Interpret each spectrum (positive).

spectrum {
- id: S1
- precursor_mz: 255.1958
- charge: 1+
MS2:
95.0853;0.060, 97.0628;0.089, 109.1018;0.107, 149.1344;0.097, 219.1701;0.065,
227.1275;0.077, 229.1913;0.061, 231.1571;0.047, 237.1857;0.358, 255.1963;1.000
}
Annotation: Ion formula C15H27O3+; adduct and structure open. Eluted at 357 s.
Peak formulas, by exact mass: m/z 255.1963 C15H27O3+ (precursor) | m/z 237.1857 C15H25O2+ (H2O lost) | m/z 109.1018 C8H13+ (C7H14O3 lost) | m/z 95.0853 C7H11+ (C8H16O3 lost)

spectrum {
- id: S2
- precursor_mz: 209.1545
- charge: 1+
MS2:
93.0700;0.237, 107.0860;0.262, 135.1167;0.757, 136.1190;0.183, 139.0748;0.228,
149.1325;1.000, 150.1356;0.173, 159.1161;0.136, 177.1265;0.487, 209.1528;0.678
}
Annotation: Ion formula C13H21O2+; adduct and structure open. Likely class: Fatty Acyls. Eluted at 330 s.
Peak formulas, by exact mass: m/z 209.1528 C13H21O2+ (precursor) | m/z 177.1265 C12H17O+ (CH4O lost) | m/z 159.1161 C12H15+ (CH6O2 lost) | m/z 149.1325 C11H17+ (C2H4O2 lost) | m/z 139.0748 C8H11O2+ (C5H10 lost) | m/z 135.1167 C10H15+ (C3H6O2 lost) | m/z 107.0860 C8H11+ (C5H10O2 lost) | m/z 93.0700 C7H9+ (C6H12O2 lost)

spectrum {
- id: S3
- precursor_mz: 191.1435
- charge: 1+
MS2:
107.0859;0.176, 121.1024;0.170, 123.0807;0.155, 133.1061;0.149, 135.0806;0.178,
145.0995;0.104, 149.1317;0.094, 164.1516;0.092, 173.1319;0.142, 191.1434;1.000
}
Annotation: Ion formula C13H19O+; adduct and structure open. Possibly formed in the source. Eluted at 346 s.
Peak formulas, by exact mass: m/z 191.1434 C13H19O+ (precursor) | m/z 173.1319 C13H17+ (H2O lost) | m/z 149.1317 C11H17+ (C2H2O lost) | m/z 135.0806 C9H11O+ (C4H8 lost) | m/z 123.0807 C8H11O+ (C5H8 lost) | m/z 121.1024 C9H13+ (C4H6O lost) | m/z 107.0859 C8H11+ (C5H8O lost)

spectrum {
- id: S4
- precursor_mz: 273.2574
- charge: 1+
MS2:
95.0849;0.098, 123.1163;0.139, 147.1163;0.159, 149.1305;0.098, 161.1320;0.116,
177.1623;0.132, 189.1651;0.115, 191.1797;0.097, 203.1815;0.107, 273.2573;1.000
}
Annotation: Ion formula C20H33+; adduct and structure open. Eluted at 294 s.
Peak formulas, by exact mass: m/z 273.2573 C20H33+ (precursor) | m/z 191.1797 C14H23+ (C6H10 lost) | m/z 189.1651 C14H21+ (C6H12 lost) | m/z 177.1623 C13H21+ (C7H12 lost) | m/z 161.1320 C12H17+ (C8H16 lost) | m/z 147.1163 C11H15+ (C9H18 lost) | m/z 123.1163 C9H15+ (C11H18 lost) | m/z 95.0849 C7H11+ (C13H22 lost)

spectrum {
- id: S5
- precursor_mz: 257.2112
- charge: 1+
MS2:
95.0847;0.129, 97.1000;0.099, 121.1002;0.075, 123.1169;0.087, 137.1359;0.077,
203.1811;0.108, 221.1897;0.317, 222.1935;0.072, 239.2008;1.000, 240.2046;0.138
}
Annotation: Ion formula C15H29O3+; adduct and structure open. Eluted at 293 s.
Peak formulas, by exact mass: m/z 239.2008 C15H27O2+ (H2O lost) | m/z 221.1897 C15H25O+ (2 H2O lost) | m/z 123.1169 C9H15+ (C6H14O3 lost) | m/z 121.1002 C9H13+ (C6H16O3 lost) | m/z 97.1000 C7H13+ (C8H16O3 lost) | m/z 95.0847 C7H11+ (C8H18O3 lost)

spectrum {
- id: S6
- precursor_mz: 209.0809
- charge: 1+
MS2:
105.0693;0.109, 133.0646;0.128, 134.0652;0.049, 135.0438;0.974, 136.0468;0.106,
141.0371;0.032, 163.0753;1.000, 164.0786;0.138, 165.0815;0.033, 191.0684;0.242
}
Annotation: C11H13O4+; most likely C11H12O4 as [M+H]+. No structure assigned. Eluted at 240 s.
Peak formulas, by exact mass: m/z 191.0684 C11H11O3+ (H2O lost) | m/z 163.0753 C10H11O2+ (CH2O2 lost) | m/z 135.0438 C8H7O2+ (C3H6O2 lost) | m/z 133.0646 C9H9O+ (C2H4O3 lost) | m/z 105.0693 C8H9+ (C3H4O4 lost)

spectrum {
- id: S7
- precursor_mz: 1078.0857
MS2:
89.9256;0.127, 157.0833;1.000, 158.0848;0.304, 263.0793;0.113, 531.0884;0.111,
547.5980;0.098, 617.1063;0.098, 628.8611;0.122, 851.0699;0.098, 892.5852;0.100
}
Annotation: No annotation. Eluted at 196 s.

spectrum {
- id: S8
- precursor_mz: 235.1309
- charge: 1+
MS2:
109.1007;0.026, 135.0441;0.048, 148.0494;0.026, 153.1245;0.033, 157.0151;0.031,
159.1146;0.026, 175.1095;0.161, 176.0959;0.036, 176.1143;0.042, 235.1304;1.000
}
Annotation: Ion formula C12H20NaO3+; adduct and structure open. This ion alone may not settle the call. Eluted at 274 s.
Peak formulas, by exact mass: m/z 235.1304 C12H20NaO3+ (precursor) | m/z 175.1095 C10H16NaO+ (C2H4O2 lost) | m/z 153.1245 C8H18NaO+ (C4H2O2 lost) | m/z 109.1007 C8H13+ (C4H7NaO3 lost)

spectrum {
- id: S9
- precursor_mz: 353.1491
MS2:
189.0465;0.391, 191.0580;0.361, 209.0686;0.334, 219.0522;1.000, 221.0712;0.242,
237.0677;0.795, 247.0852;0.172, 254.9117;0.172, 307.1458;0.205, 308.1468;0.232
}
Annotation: No annotation. Eluted at 121 s.

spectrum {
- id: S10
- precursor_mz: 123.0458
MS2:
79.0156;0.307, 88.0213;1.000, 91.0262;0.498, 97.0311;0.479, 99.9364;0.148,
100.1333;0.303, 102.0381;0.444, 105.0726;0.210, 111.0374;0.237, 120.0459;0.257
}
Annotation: No confident match or formula. Eluted at 150 s.

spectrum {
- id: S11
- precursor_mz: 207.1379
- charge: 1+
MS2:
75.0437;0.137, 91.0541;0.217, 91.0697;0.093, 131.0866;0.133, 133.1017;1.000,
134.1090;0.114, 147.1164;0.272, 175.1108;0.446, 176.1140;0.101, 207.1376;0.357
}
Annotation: Ion formula C13H19O2+; adduct and structure open. Eluted at 298 s.
Peak formulas, by exact mass: m/z 207.1376 C13H19O2+ (precursor) | m/z 175.1108 C12H15O+ (CH4O lost) | m/z 147.1164 C11H15+ (C2H4O2 lost) | m/z 133.1017 C10H13+ (C3H6O2 lost) | m/z 131.0866 C10H11+ (C3H8O2 lost) | m/z 91.0541 C7H7+ (C6H12O2 lost) | m/z 75.0437 C3H7O2+ (C10H12 lost)
Possible structures for C13H20O3 [M+H-H2O]+ (probability): 10% Methyl jasmonate, CCC=CCC1C(=O)CCC1CC(=O)OC | 90% not listed

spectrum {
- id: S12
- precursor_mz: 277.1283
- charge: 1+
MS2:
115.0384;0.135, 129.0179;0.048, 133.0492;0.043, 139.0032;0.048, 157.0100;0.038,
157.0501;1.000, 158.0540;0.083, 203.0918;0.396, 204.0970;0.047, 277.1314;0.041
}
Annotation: Ion formula C12H21O7+; adduct and structure open. Eluted at 300 s.
Peak formulas, by exact mass: m/z 203.0918 C9H15O5+ (C3H6O2 lost) | m/z 157.0501 C7H9O4+ (C5H12O3 lost) | m/z 133.0492 C5H9O4+ (C7H12O3 lost) | m/z 129.0179 C5H5O4+ (C7H16O3 lost) | m/z 115.0384 C5H7O3+ (C7H14O4 lost)

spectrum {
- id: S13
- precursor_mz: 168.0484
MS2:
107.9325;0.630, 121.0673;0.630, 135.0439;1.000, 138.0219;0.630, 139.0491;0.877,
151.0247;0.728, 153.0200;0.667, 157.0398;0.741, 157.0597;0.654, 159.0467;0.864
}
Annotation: Unknown. Eluted at 194 s.

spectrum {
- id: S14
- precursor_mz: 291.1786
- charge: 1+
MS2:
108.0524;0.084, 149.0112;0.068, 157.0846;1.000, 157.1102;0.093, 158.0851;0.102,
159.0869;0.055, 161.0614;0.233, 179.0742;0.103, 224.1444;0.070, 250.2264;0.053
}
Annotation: Ion formula C12H28NaO6+; adduct and structure open. This ion alone may not settle the call. Eluted at 120 s.

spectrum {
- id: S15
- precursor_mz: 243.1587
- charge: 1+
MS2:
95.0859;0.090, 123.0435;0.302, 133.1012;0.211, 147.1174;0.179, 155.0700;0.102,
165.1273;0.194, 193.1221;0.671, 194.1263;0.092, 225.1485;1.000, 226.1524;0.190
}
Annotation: C13H23O4+; most likely C13H22O4 as [M+H]+. No structure assigned. Eluted at 263 s.
Peak formulas, by exact mass: m/z 225.1485 C13H21O3+ (H2O lost) | m/z 193.1221 C12H17O2+ (CH6O2 lost) | m/z 165.1273 C11H17O+ (C2H6O3 lost) | m/z 155.0700 C8H11O3+ (C5H12O lost) | m/z 147.1174 C11H15+ (C2H8O4 lost) | m/z 133.1012 C10H13+ (C3H10O4 lost) | m/z 123.0435 C7H7O2+ (C6H16O2 lost) | m/z 95.0859 C7H11+ (C6H12O4 lost)

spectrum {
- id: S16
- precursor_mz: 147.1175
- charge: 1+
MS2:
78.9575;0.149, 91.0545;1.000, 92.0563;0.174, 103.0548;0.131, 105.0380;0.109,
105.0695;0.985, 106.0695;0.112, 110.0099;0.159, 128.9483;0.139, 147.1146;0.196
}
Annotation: Ion formula C11H15+; adduct and structure open. Eluted at 267 s.
Peak formulas, by exact mass: m/z 105.0695 C8H9+ (C3H6 lost) | m/z 103.0548 C8H7+ (C3H8 lost) | m/z 91.0545 C7H7+ (C4H8 lost)

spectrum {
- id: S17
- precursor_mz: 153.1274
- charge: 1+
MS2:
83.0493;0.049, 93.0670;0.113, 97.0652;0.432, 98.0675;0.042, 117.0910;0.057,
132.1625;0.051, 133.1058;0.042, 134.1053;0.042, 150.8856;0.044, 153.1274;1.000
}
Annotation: Ion formula C10H17O+; adduct and structure open. Possibly formed in the source. Eluted at 353 s.
Peak formulas, by exact mass: m/z 153.1274 C10H17O+ (precursor) | m/z 97.0652 C6H9O+ (C4H8 lost) | m/z 83.0493 C5H7O+ (C5H10 lost)

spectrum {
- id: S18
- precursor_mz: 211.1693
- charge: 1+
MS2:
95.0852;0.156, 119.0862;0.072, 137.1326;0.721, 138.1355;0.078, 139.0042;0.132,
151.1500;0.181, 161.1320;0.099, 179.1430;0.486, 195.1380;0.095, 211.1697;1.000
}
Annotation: Ion formula C13H23O2+; adduct and structure open. Eluted at 306 s.
Peak formulas, by exact mass: m/z 211.1697 C13H23O2+ (precursor) | m/z 195.1380 C12H19O2+ (CH4 lost) | m/z 179.1430 C12H19O+ (CH4O lost) | m/z 161.1320 C12H17+ (CH6O2 lost) | m/z 137.1326 C10H17+ (C3H6O2 lost) | m/z 95.0852 C7H11+ (C6H12O2 lost)

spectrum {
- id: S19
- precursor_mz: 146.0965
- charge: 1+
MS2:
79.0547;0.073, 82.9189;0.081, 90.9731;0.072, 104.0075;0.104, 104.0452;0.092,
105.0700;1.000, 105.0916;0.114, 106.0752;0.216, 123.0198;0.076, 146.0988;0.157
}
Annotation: Ion formula C10H12N+; adduct and structure open. Eluted at 181 s.
Peak formulas, by exact mass: m/z 105.0700 C8H9+ (C2H3N lost) | m/z 79.0547 C6H7+ (C4H5N lost)

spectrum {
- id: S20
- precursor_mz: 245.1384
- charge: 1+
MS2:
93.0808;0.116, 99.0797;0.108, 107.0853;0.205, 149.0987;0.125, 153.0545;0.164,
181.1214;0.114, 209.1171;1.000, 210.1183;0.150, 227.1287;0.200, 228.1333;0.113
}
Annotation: Ion formula C12H21O5+; adduct and structure open. Eluted at 222 s.
Peak formulas, by exact mass: m/z 227.1287 C12H19O4+ (H2O lost) | m/z 209.1171 C12H17O3+ (2 H2O lost) | m/z 181.1214 C11H17O2+ (CH2O2 + H2O lost) | m/z 107.0853 C8H11+ (C4H10O5 lost) | m/z 99.0797 C6H11O+ (C6H10O4 lost)

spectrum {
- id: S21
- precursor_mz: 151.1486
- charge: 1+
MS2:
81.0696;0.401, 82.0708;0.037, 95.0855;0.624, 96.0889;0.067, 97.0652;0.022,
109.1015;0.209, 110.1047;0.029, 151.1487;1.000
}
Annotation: Ion formula C11H19+; adduct and structure open. Eluted at 326 s.
Peak formulas, by exact mass: m/z 151.1487 C11H19+ (precursor) | m/z 109.1015 C8H13+ (C3H6 lost) | m/z 95.0855 C7H11+ (C4H8 lost) | m/z 81.0696 C6H9+ (C5H10 lost)

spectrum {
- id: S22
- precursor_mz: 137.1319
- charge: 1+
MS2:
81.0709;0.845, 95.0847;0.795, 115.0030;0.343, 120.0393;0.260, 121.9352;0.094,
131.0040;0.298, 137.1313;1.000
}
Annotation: Ion formula C10H17+; adduct and structure open. Eluted at 247 s.
Peak formulas, by exact mass: m/z 137.1313 C10H17+ (precursor) | m/z 95.0847 C7H11+ (C3H6 lost) | m/z 81.0709 C6H9+ (C4H8 lost)

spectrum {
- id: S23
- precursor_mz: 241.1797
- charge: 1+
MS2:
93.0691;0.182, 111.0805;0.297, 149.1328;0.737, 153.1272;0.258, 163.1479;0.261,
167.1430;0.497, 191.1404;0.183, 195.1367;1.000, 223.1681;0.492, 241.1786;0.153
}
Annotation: Ion formula C14H25O3+; adduct and structure open. Eluted at 344 s.
Peak formulas, by exact mass: m/z 241.1786 C14H25O3+ (precursor) | m/z 223.1681 C14H23O2+ (H2O lost) | m/z 195.1367 C12H19O2+ (C2H6O lost) | m/z 167.1430 C11H19O+ (C3H6O2 lost) | m/z 163.1479 C12H19+ (C2H6O3 lost) | m/z 153.1272 C10H17O+ (C4H8O2 lost) | m/z 149.1328 C11H17+ (C3H8O3 lost) | m/z 111.0805 C7H11O+ (C7H14O2 lost) | m/z 93.0691 C7H9+ (C7H16O3 lost)

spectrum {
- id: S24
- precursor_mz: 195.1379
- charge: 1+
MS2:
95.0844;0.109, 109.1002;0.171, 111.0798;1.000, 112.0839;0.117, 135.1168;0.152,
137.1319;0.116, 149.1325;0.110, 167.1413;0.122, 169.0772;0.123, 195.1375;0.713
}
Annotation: Ion formula C12H19O2+; adduct and structure open. Eluted at 317 s.
Peak formulas, by exact mass: m/z 195.1375 C12H19O2+ (precursor) | m/z 149.1325 C11H17+ (CH2O2 lost) | m/z 137.1319 C10H17+ (C2H2O2 lost) | m/z 135.1168 C10H15+ (C2H4O2 lost) | m/z 111.0798 C7H11O+ (C5H8O lost) | m/z 109.1002 C8H13+ (C4H6O2 lost) | m/z 95.0844 C7H11+ (C5H8O2 lost)

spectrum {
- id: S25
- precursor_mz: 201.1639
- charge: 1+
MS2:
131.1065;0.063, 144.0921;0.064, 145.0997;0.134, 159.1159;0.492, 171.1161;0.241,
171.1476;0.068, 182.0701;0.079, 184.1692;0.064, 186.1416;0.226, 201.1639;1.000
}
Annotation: Ion formula C15H21+; adduct and structure open. Eluted at 350 s.
Peak formulas, by exact mass: m/z 201.1639 C15H21+ (precursor) | m/z 171.1161 C13H15+ (C2H6 lost) | m/z 159.1159 C12H15+ (C3H6 lost) | m/z 145.0997 C11H13+ (C4H8 lost)

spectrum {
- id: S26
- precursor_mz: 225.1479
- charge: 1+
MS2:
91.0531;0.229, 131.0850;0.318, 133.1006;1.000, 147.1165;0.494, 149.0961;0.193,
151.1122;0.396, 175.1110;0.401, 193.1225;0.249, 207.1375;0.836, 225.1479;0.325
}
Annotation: Ion formula C13H21O3+; adduct and structure open. Eluted at 297 s.
Peak formulas, by exact mass: m/z 225.1479 C13H21O3+ (precursor) | m/z 207.1375 C13H19O2+ (H2O lost) | m/z 193.1225 C12H17O2+ (CH4O lost) | m/z 175.1110 C12H15O+ (CH6O2 lost) | m/z 151.1122 C10H15O+ (C3H6O2 lost) | m/z 149.0961 C10H13O+ (C3H8O2 lost) | m/z 147.1165 C11H15+ (C2H6O3 lost) | m/z 133.1006 C10H13+ (C3H8O3 lost) | m/z 131.0850 C10H11+ (C3H10O3 lost) | m/z 91.0531 C7H7+ (C6H14O3 lost)

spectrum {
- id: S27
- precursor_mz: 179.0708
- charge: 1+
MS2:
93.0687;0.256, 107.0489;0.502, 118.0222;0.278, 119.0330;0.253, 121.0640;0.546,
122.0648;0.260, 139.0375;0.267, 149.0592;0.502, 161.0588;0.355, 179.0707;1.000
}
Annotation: Ion formula C10H11O3+; adduct and structure open. Eluted at 215 s.
Peak formulas, by exact mass: m/z 179.0707 C10H11O3+ (precursor) | m/z 161.0588 C10H9O2+ (H2O lost) | m/z 149.0592 C9H9O2+ (CH2O lost) | m/z 139.0375 C7H7O3+ (C3H4 lost) | m/z 121.0640 C8H9O+ (C2H2O2 lost) | m/z 107.0489 C7H7O+ (C3H4O2 lost) | m/z 93.0687 C7H9+ (C3H2O3 lost)

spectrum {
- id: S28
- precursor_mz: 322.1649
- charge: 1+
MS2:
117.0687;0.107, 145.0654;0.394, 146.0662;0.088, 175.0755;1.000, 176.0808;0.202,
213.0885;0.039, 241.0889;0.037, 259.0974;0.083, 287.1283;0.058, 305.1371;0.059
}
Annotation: Ion formula C17H24NO5+; adduct and structure open. Eluted at 336 s.
Peak formulas, by exact mass: m/z 305.1371 C17H21O5+ (NH3 lost) | m/z 287.1283 C17H19O4+ (H2O + NH3 lost) | m/z 259.0974 C15H15O4+ (C2H9NO lost) | m/z 175.0755 C11H11O2+ (C6H13NO3 lost) | m/z 145.0654 C10H9O+ (C7H15NO4 lost) | m/z 117.0687 C9H9+

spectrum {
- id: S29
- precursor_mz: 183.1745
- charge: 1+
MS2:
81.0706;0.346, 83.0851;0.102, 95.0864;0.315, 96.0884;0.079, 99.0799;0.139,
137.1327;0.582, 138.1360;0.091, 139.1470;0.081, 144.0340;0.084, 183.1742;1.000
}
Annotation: Ion formula C12H23O+; adduct and structure open. Eluted at 312 s.
Peak formulas, by exact mass: m/z 183.1742 C12H23O+ (precursor) | m/z 139.1470 C10H19+ (C2H4O lost) | m/z 137.1327 C10H17+ (C2H6O lost) | m/z 99.0799 C6H11O+ (C6H12 lost) | m/z 95.0864 C7H11+ (C5H12O lost) | m/z 83.0851 C6H11+ (C6H12O lost) | m/z 81.0706 C6H9+ (C6H14O lost)

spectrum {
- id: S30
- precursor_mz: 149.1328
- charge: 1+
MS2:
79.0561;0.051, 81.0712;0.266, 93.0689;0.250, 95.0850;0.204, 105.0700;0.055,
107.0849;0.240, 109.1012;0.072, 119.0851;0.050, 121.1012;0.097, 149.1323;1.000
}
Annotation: Ion formula C11H17+; adduct and structure open. Eluted at 325 s.
Peak formulas, by exact mass: m/z 149.1323 C11H17+ (precursor) | m/z 121.1012 C9H13+ (C2H4 lost) | m/z 119.0851 C9H11+ (C2H6 lost) | m/z 109.1012 C8H13+ (C3H4 lost) | m/z 107.0849 C8H11+ (C3H6 lost) | m/z 105.0700 C8H9+ (C3H8 lost) | m/z 95.0850 C7H11+ (C4H6 lost) | m/z 93.0689 C7H9+ (C4H8 lost) | m/z 81.0712 C6H9+ (C5H8 lost)

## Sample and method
Study organism: Homo sapiens
Acquired on: maXis
Method: UPLC-Q-TOF maXis positive mode
Material: personal beauty product
Title: Personal Beauty products used during T0 and T7-T9
